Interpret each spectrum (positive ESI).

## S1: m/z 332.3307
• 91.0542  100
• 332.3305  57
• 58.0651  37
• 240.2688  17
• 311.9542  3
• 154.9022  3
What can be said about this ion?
Fragment formulas: 240.2688 C16H34N+, 91.0542 C7H7+, 58.0651 C3H8N+. Composition C23H42N+; not identified further. Likely class: Benzene and substituted derivatives. (p = 1.00). Eluted at 16.7 min. Energy setting: 50.

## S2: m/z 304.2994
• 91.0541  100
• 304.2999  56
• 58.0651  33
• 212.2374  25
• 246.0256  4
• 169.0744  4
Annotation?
Composition C21H38N+; not identified further. Likely class: Benzene and substituted derivatives. (p = 1.00). Eluted at 16.7 min. Energy setting: 50.

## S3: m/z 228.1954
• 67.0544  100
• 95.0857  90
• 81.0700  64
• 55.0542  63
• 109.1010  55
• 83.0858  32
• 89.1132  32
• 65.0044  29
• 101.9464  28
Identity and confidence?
Composition C13H26NO2+; not identified further. (p = 1.00). Eluted at 16.8 min. Energy setting: 50.

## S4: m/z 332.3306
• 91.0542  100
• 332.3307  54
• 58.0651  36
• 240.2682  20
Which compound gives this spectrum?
Benzyl-dimethyl-tetradecylammonium, CCCCCCCCCCCCCC[N+](C)(C)Cc1ccccc1 or a close isomer (C23H42N, [M]+). (p = 0.97). Eluted at 16.8 min. Energy setting: 50.
Chance of each structure for C23H42N [M]+: Benzyl-dimethyl-tetradecylammonium, CCCCCCCCCCCCCC[N+](C)(C)Cc1ccccc1 0.97; none of these 0.03

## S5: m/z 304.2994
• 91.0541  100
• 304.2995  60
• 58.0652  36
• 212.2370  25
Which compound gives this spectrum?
Benzododecinium, CCCCCCCCCCCC[N+](C)(C)Cc1ccccc1 or a close isomer (C21H38N, [M]+). Likely class: Benzene and substituted derivatives. (p = 0.97). Eluted at 16.8 min. Energy setting: 50.
Chance of each structure for C21H38N [M]+: Benzododecinium, CCCCCCCCCCCC[N+](C)(C)Cc1ccccc1 0.97; none of these 0.03

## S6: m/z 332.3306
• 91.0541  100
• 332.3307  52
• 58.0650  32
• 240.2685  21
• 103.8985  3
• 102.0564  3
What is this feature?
Composition C23H42N+; not identified further. Likely class: Benzene and substituted derivatives. (p = 1.00). Eluted at 16.9 min. Energy setting: 50.

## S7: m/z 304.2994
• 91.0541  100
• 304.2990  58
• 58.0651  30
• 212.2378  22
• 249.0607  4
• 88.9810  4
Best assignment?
Composition C21H38N+; not identified further. Likely class: Benzene and substituted derivatives. (p = 1.00). Eluted at 16.9 min. Energy setting: 50.

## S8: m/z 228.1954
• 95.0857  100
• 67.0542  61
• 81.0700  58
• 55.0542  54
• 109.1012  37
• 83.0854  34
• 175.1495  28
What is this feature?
Peaks explained: 95.0857 C7H11+, 81.0700 C6H9+, 67.0542 C5H7+. Composition C13H26NO2+; not identified further. (p = 1.00). Eluted at 16.9 min. Energy setting: 50.

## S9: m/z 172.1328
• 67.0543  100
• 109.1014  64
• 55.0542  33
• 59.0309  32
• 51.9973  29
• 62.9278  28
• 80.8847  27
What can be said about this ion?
Fragment formulas: 109.1014 C8H13+, 67.0543 C5H7+, 55.0542 C4H7+. Composition C9H18NO2+; not identified further. (p = 1.00). Eluted at 16.9 min. Energy setting: 50.

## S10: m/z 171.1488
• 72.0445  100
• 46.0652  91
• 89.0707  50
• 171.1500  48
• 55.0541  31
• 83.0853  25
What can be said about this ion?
Fragment formulas: 89.0707 C3H9N2O+, 72.0445 C3H6NO+, 46.0652 C2H8N+. 3-Cyclohexyl-1,1-dimethylurea, CN(C)C(=O)NC1CCCCC1; C9H18N2O, [M+H]+. No standard was run. Likely class: Organic carbonic acids and derivatives. (p = 0.92). Eluted at 16.9 min. Energy setting: 50.
Chance of each structure for C9H18N2O [M+H]+: 3-Cyclohexyl-1,1-dimethylurea, CN(C)C(=O)NC1CCCCC1 0.92; none of these 0.08

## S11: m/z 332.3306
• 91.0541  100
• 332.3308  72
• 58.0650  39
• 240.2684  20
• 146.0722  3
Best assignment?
Benzyl-dimethyl-tetradecylammonium, CCCCCCCCCCCCCC[N+](C)(C)Cc1ccccc1 or a close isomer (C23H42N, [M]+). (p = 0.96). Eluted at 16.9 min. Energy setting: 50.
Chance of each structure for C23H42N [M]+: Benzyl-dimethyl-tetradecylammonium, CCCCCCCCCCCCCC[N+](C)(C)Cc1ccccc1 0.96; none of these 0.04

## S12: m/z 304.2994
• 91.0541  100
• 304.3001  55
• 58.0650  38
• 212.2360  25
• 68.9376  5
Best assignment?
Benzododecinium, CCCCCCCCCCCC[N+](C)(C)Cc1ccccc1 or a close isomer (C21H38N, [M]+). Likely class: Benzene and substituted derivatives. (p = 0.97). Eluted at 16.9 min. Energy setting: 50.
Chance of each structure for C21H38N [M]+: Benzododecinium, CCCCCCCCCCCC[N+](C)(C)Cc1ccccc1 0.97; none of these 0.03

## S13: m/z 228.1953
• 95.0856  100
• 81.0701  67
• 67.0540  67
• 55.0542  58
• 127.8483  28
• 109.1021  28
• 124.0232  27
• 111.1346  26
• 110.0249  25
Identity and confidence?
Composition C13H26NO2+; not identified further. (p = 1.00). Eluted at 17.0 min. Energy setting: 50.

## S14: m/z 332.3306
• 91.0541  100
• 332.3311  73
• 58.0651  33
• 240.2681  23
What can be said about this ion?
Main product ions: 240.2681 C16H34N+, 91.0541 C7H7+, 58.0651 C3H8N+. Benzyl-dimethyl-tetradecylammonium, CCCCCCCCCCCCCC[N+](C)(C)Cc1ccccc1 or a close isomer (C23H42N, [M]+). Likely class: Benzene and substituted derivatives. (p = 0.97). Eluted at 17.0 min. Energy setting: 50.
Chance of each structure for C23H42N [M]+: Benzyl-dimethyl-tetradecylammonium, CCCCCCCCCCCCCC[N+](C)(C)Cc1ccccc1 0.97; none of these 0.03

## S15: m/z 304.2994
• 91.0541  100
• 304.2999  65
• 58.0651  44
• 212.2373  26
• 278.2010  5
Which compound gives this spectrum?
Benzododecinium, CCCCCCCCCCCC[N+](C)(C)Cc1ccccc1 or a close isomer (C21H38N, [M]+). Likely class: Benzene and substituted derivatives. (p = 0.97). Eluted at 17.0 min. Energy setting: 50.
Chance of each structure for C21H38N [M]+: Benzododecinium, CCCCCCCCCCCC[N+](C)(C)Cc1ccccc1 0.97; none of these 0.03

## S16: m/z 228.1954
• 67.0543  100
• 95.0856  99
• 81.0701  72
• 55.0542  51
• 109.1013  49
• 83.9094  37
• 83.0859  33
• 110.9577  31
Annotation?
Composition C13H26NO2+; not identified further. (p = 1.00). Eluted at 17.0 min. Energy setting: 50.

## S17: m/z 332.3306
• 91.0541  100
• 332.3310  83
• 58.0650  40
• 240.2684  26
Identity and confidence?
Benzyl-dimethyl-tetradecylammonium, CCCCCCCCCCCCCC[N+](C)(C)Cc1ccccc1 or a close isomer (C23H42N, [M]+). Likely class: Benzene and substituted derivatives. (p = 0.97). Eluted at 17.1 min. Energy setting: 50.
Chance of each structure for C23H42N [M]+: Benzyl-dimethyl-tetradecylammonium, CCCCCCCCCCCCCC[N+](C)(C)Cc1ccccc1 0.97; none of these 0.03

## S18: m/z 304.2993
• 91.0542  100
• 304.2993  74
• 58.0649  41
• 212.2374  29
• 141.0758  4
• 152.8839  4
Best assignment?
Composition C21H38N+; not identified further. Likely class: Benzene and substituted derivatives. (p = 1.00). Eluted at 17.1 min. Energy setting: 50.

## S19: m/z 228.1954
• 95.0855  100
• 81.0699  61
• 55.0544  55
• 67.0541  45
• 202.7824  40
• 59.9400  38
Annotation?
Composition C13H26NO2+; not identified further. (p = 1.00). Eluted at 17.1 min. Energy setting: 50.

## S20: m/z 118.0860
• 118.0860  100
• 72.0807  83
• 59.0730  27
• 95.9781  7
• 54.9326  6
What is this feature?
Composition C5H12NO2+; not identified further. Likely class: Carboxylic acids and derivatives. (p = 1.00). Eluted at 17.1 min. Energy setting: 50.

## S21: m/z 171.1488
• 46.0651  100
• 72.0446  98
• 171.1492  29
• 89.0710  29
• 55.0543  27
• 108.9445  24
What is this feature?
Ion C9H19N2O+, likely [M+H]+ of C9H18N2O; structure open. Likely class: Organic carbonic acids and derivatives. (p = 0.99). Eluted at 17.1 min. Energy setting: 50.
Chance of each structure for C9H18N2O [M+H]+: 3-Cyclohexyl-1,1-dimethylurea, CN(C)C(=O)NC1CCCCC1 0.31; none of these 0.69

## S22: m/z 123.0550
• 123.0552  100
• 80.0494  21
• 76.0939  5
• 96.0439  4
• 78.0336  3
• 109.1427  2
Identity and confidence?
Main product ions: 96.0439 C5H6NO+, 80.0494 C5H6N+, 78.0336 C5H4N+. Ion C6H7N2O+, likely [M+H]+ of C6H6N2O; structure open. (p = 0.93). Eluted at 17.2 min. Energy setting: 50.
Chance of each structure for C6H6N2O [M+H]+: Nicotinamide, NC(=O)c1cccnc1 0.48; Isonicotinamide, NC(=O)c1ccncc1 0.15; none of these 0.37

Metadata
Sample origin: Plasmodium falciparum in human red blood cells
Acquired on: Thermo Orbitrap Exploris 240
Sample: health: infected; dose: 41 µM; strain: PfD7-GFP; time: 8 h; material: red blood cells; chromatography: HILIC; Atlantis Premier BEH Z-HILIC (100 x 2.1mm, 1.7um)
Study: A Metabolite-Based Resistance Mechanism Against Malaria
